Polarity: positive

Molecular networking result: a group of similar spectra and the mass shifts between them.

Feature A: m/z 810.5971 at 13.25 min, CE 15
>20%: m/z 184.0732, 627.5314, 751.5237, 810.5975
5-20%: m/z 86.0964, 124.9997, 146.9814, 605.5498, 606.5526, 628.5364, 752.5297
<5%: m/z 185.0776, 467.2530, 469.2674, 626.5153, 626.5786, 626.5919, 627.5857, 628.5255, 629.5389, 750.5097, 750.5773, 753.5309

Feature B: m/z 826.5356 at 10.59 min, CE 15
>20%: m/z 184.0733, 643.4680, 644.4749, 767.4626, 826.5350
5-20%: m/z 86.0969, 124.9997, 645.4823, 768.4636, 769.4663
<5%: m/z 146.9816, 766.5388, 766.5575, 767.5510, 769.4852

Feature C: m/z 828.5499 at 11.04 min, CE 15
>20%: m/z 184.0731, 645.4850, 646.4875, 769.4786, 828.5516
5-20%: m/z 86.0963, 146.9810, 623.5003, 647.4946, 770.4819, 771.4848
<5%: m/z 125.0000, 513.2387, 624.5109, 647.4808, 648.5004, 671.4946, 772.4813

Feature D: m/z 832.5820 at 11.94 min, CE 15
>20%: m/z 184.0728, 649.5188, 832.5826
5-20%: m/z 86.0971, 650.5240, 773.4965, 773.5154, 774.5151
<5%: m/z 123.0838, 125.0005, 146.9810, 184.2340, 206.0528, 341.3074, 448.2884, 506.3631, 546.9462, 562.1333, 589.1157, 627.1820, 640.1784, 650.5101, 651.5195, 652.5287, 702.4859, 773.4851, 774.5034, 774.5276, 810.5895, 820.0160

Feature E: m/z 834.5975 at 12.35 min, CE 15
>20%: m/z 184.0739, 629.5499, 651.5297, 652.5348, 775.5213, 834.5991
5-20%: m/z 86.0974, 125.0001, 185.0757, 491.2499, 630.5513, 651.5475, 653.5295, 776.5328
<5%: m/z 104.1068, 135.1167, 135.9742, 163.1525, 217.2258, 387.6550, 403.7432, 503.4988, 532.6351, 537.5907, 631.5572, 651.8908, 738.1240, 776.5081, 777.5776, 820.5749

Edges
C vs B: delta m/z 2.0143, +H2
E vs C: delta m/z 6.0475, +H6
D vs B: delta m/z 6.0464, +H6
E vs A: delta m/z 24.0004, +C2

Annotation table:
C: Ion formula C46H80NNaO8P+; adduct and structure open. Likely class: Glycerophospholipids.
B: Ion formula C46H78NNaO8P+; adduct and structure open. This ion alone may not settle the call.
E: Ion formula C46H86NNaO8P+; adduct and structure open. Likely class: Glycerophospholipids. This ion alone may not settle the call.
D: Ion formula C46H84NNaO8P+; adduct and structure open. This ion alone may not settle the call.
A: Ion formula C44H86NNaO8P+; adduct and structure open.
